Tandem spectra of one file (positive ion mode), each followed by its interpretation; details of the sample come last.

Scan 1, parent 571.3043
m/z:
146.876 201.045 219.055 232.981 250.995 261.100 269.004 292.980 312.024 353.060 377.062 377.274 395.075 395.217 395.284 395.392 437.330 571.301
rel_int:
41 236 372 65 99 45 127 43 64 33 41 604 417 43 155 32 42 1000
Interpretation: Not annotated. tR 4.4 min.

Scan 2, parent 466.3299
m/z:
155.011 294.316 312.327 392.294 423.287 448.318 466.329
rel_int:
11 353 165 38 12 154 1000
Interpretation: Ion formula C23H49NO6P+; adduct and structure open. Class: Glycerophospholipids. (p = 1.00). tR 2.9 min.
Annotated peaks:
- 294.316 = C20H40N+
- 312.327 = C20H42NO+
- 392.294 = C20H43NO4P+ (C3H6O2 lost)
- 448.318 = C23H47NO5P+ (H2O lost)
- 466.329 = C23H49NO6P+ (precursor)

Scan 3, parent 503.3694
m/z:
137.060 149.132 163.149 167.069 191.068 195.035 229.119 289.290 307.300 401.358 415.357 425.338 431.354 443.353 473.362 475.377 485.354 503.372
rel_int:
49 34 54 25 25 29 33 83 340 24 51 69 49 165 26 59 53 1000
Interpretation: Ion formula C31H51O5+; adduct and structure open. (p = 0.98). tR 4.6 min.
Annotated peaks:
- 137.060 = C8H9O2+
- 149.132 = C11H17+
- 163.149 = C12H19+
- 289.290 = C21H37+
- 307.300 = C21H39O+
- 415.357 = C28H47O2+ (C3H4O3 lost)
- 431.354 = C28H47O3+ (C3H4O2 lost)
- 443.353 = C29H47O3+ (C2H4O2 lost)
- 473.362 = C30H49O4+ (CH2O lost)
- 475.377 = C30H51O4+ (CO lost)
- 503.372 = C31H51O5+ (precursor)

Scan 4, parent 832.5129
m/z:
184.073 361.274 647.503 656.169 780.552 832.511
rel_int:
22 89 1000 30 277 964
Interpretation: [M+H]+ of PS 40:8, C46H74NO10P (rule-based lipid annotation). tR 4.9 min.
Annotated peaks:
- 361.274 = C23H37O3+
- 832.511 = C46H75NO10P+ (precursor)

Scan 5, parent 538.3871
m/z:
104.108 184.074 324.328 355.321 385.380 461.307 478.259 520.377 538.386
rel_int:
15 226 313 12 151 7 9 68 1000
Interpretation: [M+H]+ of LPC 19:0, C27H56NO7P (rule-based lipid annotation). tR 2.9 min.
Annotated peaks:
- 184.074 = C5H15NO4P+
- 324.328 = C21H42NO+
- 520.377 = C27H55NO6P+ (H2O lost)
- 538.386 = C27H57NO7P+ (precursor)

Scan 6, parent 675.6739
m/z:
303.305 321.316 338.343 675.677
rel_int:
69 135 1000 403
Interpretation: Ion formula C44H87N2O2+; adduct and structure open. Class: Fatty Acyls. (p = 0.98). tR 4.5 min.
Annotated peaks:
- 303.305 = C22H39+
- 321.316 = C22H41O+
- 338.343 = C22H44NO+
- 675.677 = C44H87N2O2+ (precursor)

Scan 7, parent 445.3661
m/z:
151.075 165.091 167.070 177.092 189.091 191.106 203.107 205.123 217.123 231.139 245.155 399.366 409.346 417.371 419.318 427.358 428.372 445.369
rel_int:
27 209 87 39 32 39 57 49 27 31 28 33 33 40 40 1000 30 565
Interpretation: Ion formula C29H49O3+; adduct and structure open. Class: Prenol lipids. (p = 1.00). tR 4.8 min.
Annotated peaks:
- 165.091 = C10H13O2+
- 167.070 = C9H11O3+
- 203.107 = C13H15O2+
- 205.123 = C13H17O2+
- 427.358 = C29H47O2+ (H2O lost)
- 445.369 = C29H49O3+ (precursor)

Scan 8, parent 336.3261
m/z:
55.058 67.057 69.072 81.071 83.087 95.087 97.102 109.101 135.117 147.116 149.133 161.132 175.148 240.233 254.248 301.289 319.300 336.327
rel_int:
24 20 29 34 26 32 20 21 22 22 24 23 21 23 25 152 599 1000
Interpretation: Ion formula C22H42NO+; adduct and structure open. (p = 0.99). tR 3.8 min.
Annotated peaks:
- 95.087 = C7H11+
- 149.133 = C11H17+
- 254.248 = C16H32NO+ (C6H10 lost)
- 301.289 = C22H37+ (H2O + NH3 lost)
- 319.300 = C22H39O+ (NH3 lost)
- 336.327 = C22H42NO+ (precursor)

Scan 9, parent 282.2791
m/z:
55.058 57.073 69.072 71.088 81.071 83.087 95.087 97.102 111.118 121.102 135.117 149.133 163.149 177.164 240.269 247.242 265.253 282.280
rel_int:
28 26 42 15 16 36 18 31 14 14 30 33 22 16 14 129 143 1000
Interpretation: Ion formula C18H36NO+; adduct and structure open. Class: Fatty Acyls. (p = 1.00). tR 2.7 min.
Annotated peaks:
- 97.102 = C7H13+
- 111.118 = C8H15+
- 121.102 = C9H13+
- 135.117 = C10H15+
- 149.133 = C11H17+
- 240.269 = C16H34N+ (C2H2O lost)
- 247.242 = C18H31+ (H2O + NH3 lost)
- 265.253 = C18H33O+ (NH3 lost)
- 282.280 = C18H36NO+ (precursor)

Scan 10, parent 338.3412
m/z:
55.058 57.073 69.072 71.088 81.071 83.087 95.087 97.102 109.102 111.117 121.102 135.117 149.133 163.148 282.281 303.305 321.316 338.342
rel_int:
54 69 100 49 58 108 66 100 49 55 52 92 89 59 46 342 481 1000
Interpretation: Ion formula C22H44NO+; adduct and structure open. (p = 1.00). tR 4.5 min.
Annotated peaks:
- 95.087 = C7H11+
- 97.102 = C7H13+
- 109.102 = C8H13+
- 111.117 = C8H15+
- 121.102 = C9H13+
- 135.117 = C10H15+
- 149.133 = C11H17+
- 163.148 = C12H19+
- 282.281 = C18H36NO+ (C4H8 lost)
- 303.305 = C22H39+ (H2O + NH3 lost)
- 321.316 = C22H41O+ (NH3 lost)
- 338.342 = C22H44NO+ (precursor)

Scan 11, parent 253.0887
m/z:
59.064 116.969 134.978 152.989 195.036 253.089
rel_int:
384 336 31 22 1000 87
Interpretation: Unknown. tR 3.1 min.

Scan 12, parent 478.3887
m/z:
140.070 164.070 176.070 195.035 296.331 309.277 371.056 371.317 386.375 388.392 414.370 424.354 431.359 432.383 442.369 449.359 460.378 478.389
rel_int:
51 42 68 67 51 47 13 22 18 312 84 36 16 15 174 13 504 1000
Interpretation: Ion formula C29H52NO4+; adduct and structure open. (p = 0.99). tR 3.4 min.
Annotated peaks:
- 140.070 = C7H10NO2+
- 164.070 = C9H10NO2+
- 176.070 = C10H10NO2+
- 296.331 = C20H42N+
- 309.277 = C20H37O2+
- 371.317 = C22H43O4+
- 388.392 = C27H50N+ (C2H2O4 lost)
- 442.369 = C29H48NO2+ (2 H2O lost)
- 460.378 = C29H50NO3+ (H2O lost)
- 478.389 = C29H52NO4+ (precursor)

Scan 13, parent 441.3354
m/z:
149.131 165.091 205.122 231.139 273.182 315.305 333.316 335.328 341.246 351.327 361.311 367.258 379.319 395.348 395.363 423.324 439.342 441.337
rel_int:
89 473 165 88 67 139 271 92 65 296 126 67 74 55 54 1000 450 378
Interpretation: Ion formula C29H45O3+; adduct and structure open. (p = 0.98). tR 4.0 min.
Possible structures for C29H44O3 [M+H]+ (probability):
- Vatiquinone, CC(C)=CCCC(C)=CCCC(C)=CCCC(C)(O)CCC1=C(C)C(=O)C(C)=C(C)C1=O 27%
- 13'-hydroxy-alpha-tocotrienol, CC(=CCCC(C)=CCCC(C)=CCCC1(C)CCc2c(C)c(O)c(C)c(C)c2O1)CO 16%
- something else 57%
Annotated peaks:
- 165.091 = C10H13O2+
- 205.122 = C13H17O2+
- 231.139 = C15H19O2+
- 315.305 = C23H39+
- 333.316 = C23H41O+
- 341.246 = C23H33O2+
- 361.311 = C24H41O2+ (C5H4O lost)
- 423.324 = C29H43O2+ (H2O lost)
- 441.337 = C29H45O3+ (precursor)

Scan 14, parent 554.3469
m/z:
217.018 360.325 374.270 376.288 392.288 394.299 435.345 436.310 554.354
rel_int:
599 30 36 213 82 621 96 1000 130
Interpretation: No confident match or formula. tR 4.5 min.

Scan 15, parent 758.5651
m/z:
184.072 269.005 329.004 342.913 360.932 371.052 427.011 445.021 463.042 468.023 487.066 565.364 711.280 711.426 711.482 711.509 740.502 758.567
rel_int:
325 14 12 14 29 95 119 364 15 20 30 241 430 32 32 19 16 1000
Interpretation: PC 34:2, C42H80NO8P, [M+H]+; phosphatidylcholine by its class-specific fragments. tR 3.3 min.
Annotated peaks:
- 184.072 = C9H12O4+•
- 758.567 = C42H81NO8P+ (precursor)

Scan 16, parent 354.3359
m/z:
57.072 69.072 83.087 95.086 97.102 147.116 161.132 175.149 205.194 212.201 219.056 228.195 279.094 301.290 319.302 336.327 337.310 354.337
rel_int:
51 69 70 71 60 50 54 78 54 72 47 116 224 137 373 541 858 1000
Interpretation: Ion formula C22H44NO2+; adduct and structure open. (p = 0.99). tR 2.7 min.
Annotated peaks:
- 95.086 = C7H11+
- 97.102 = C7H13+
- 147.116 = C11H15+
- 161.132 = C12H17+
- 175.149 = C13H19+
- 212.201 = C13H26NO+
- 228.195 = C13H26NO2+
- 301.290 = C22H37+ (2 H2O + NH3 lost)
- 319.302 = C22H39O+ (H2O + NH3 lost)
- 336.327 = C22H42NO+ (H2O lost)
- 337.310 = C22H41O2+ (NH3 lost)
- 354.337 = C22H44NO2+ (precursor)

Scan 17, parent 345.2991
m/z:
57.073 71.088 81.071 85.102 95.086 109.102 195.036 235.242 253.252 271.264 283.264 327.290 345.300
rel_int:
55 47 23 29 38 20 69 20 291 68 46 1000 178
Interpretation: Ion formula C20H41O4+; adduct and structure open. (p = 1.00). tR 3.1 min.
Annotated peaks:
- 253.252 = C17H33O+ (C3H8O3 lost)
- 271.264 = C17H35O2+ (C3H6O2 lost)
- 283.264 = C18H35O2+ (C2H6O2 lost)
- 327.290 = C20H39O3+ (H2O lost)
- 345.300 = C20H41O4+ (precursor)

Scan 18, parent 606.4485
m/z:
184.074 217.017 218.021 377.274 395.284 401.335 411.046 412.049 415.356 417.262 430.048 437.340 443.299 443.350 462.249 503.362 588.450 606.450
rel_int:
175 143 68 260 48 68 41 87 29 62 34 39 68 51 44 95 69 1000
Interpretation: Level 3: LPC 24:1 | C32H64NO7P | [M+H]+. tR 4.3 min.
Annotated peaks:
- 184.074 = C5H15NO4P+
- 437.340 = C23H50O5P+
- 443.350 = C29H47O3+
- 606.450 = C32H65NO7P+ (precursor)

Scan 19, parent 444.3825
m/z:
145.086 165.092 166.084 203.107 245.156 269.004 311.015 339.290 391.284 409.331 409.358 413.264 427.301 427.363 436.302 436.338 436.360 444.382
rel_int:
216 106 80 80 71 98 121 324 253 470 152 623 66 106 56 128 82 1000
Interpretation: Unknown. tR 4.1 min.

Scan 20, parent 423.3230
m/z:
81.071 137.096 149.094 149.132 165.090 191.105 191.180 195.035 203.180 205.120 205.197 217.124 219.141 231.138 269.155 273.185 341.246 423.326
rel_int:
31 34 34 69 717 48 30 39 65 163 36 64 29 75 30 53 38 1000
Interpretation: Ion formula C29H43O2+; adduct and structure open. (p = 0.97). tR 4.7 min.
Possible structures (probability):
- Vatiquinone, CC(C)=CCCC(C)=CCCC(C)=CCCC(C)(O)CCC1=C(C)C(=O)C(C)=C(C)C1=O as [M+H-H2O]+ 22%
- CC(C)=CCCC(C)=CC=CC(C)=CCCC1(C)CCc2c(C)c(O)c(C)c(C)c2O1 as [M+H]+ 14%
- something else 64%
Annotated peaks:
- 137.096 = C9H13O+
- 149.132 = C11H17+
- 165.090 = C10H13O2+
- 191.180 = C14H23+
- 203.180 = C15H23+
- 217.124 = C14H17O2+
- 231.138 = C15H19O2+
- 269.155 = C18H21O2+
- 273.185 = C18H25O2+
- 423.326 = C29H43O2+ (precursor)

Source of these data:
Organism: Rattus norvegicus
Preparation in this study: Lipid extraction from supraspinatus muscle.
Setting: right shoulder
Time: 60 days after surgery
Material: supraspinatus muscle
Health: rotator cuff tear
Project: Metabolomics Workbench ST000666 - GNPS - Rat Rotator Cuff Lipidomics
